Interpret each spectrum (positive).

Scan(spectrum=1, parent_mz=249.0905, precursor_charge="1+", ms2={56.050: (10, "C3H6N+"), 58.995: (8, "C2H3S+"), 74.060: (15, "C3H8NO+"), 85.011: (74, "C4H5S+"), 100.021: (7, "C4H6NS+"), 102.037: (100, "C4H8NS+"), 102.055: (14, "C4H8NO2+"), 116.017: (5, "C4H6NOS+"), 120.065: (39, "C4H10NO3+"), 130.050: (11, "C5H8NO3+"), 146.081: (17, "C6H12NO3+"), 203.048: (13, "C7H11N2O3S+ (C2H6O lost)"), 231.080: (14, "C9H15N2O3S+ (H2O lost)"), 249.090: (52, "precursor")})
C9H17N2O4S+; most likely C9H16N2O4S as [M+H]+. No structure assigned. Class: Carboxylic acids and derivatives. Estimated probability 0.95. Eluted at 1.2 min.
Structure candidates for C9H16N2O4S [M+H]+, most likely first: 0.15 CC1NC(C(=O)NC(C(=O)O)C(C)O)CS1 (in silico) | 0.03 CC(O)C(NC(=O)C1CC(S)CN1)C(=O)O (in silico) | 0.82 none of these

Scan(spectrum=2, parent_mz=269.0882, precursor_charge="1+", ms2={69.033: (5, "C4H5O+"), 99.044: (7, "C5H7O2+"), 110.035: (15, "C4H4N3O+"), 117.054: (11, "C5H9O3+"), 153.041: (100, "C5H5N4O2+"), 154.025: (13, "C5H4N3O3+")})
C10H13N4O5+; most likely C10H12N4O5 as [M+H]+. No structure assigned. Class: Purine nucleosides. Estimated probability 0.98. Eluted at 1.5 min.
Structure candidates for C10H12N4O5 [M+H]+, most likely first: 0.06 O=c1[nH]c(=O)c2ncn(C3CC(O)C(CO)O3)c2[nH]1 | 0.04 xanthosine, O=c1nc(O)c2c(ncn2C2CC(O)C(CO)O2)[nH]1 | 0.90 none of these

Scan(spectrum=3, parent_mz=245.0954, precursor_charge="1+", ms2={70.065: (46, "C4H8N+"), 85.011: (75, "C4H5S+"), 100.076: (6, "C5H10NO+"), 102.037: (100, "C4H8NS+"), 112.113: (7, "C7H14N+"), 116.070: (73, "C5H10NO2+"), 156.047: (11, "C7H10NOS+ (C3H7NO2 lost)"), 177.085: 6, 181.097: (15, "C9H13N2O2+ (CH4OS lost)"), 202.054: (7, "C8H12NO3S+ (C2H5N lost)"), 245.095: (73, "precursor")})
C10H17N2O3S+; most likely C10H16N2O3S as [M+H]+. No structure assigned. Class: Carboxylic acids and derivatives. Estimated probability 0.98. Eluted at 1.6 min.
Structure candidates for C10H16N2O3S [M+H]+, most likely first: 0.12 CC1NC(C(=O)N2CCCC2C(=O)O)CS1 (in silico) | 0.03 C=CSCC(N)C(=O)N1CCCC1C(=O)O (in silico) | 0.85 none of these

Scan(spectrum=4, parent_mz=272.1243, precursor_charge="1+", ms2={70.065: (15, "C4H8N+"), 72.081: (8, "C4H10N+"), 78.903: 7, 84.044: (48, "C4H6NO+"), 84.081: (10, "C5H10N+"), 90.055: (100, "C3H8NO2+"), 111.025: 6, 155.082: (53, "C7H11N2O2+"), 183.024: 8, 183.076: (24, "C8H11N2O3+ (C3H7NO2 lost)")})
C11H18N3O5+; most likely C11H17N3O5 as [M+H]+. No structure assigned. Estimated probability 0.88. Eluted at 1.2 min.
Structure candidates, most likely first: 0.16 CC(NC(=O)C(C)NC(=O)C1CCC(=O)N1)C(=O)O as [M+H]+ (in silico) | 0.08 Glu-Ala-Ala, CC(NC(=O)C(C)NC(=O)C(N)CCC(=O)O)C(=O)O as [M+H-H2O]+ | 0.76 none of these

Scan(spectrum=5, parent_mz=153.0409, precursor_charge="1+", ms2={53.939: 10, 72.950: 6, 110.035: (71, "C4H4N3O+ (HNCO lost)"), 153.041: (100, "precursor")})
C5H5N4O2+; most likely C5H4N4O2 as [M+H]+. No structure assigned. Estimated probability 0.98. Eluted at 1.4 min.
Structure candidates for C5H4N4O2 [M+H]+, most likely first: 0.38 Oxypurinol, O=c1nc2[nH][nH]cc-2c(=O)[nH]1 | 0.62 none of these

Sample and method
Source: Homo sapiens
Instrument: Q Exactive
Treatment: after Trikafta
Clinical group: cystic fibrosis
Project: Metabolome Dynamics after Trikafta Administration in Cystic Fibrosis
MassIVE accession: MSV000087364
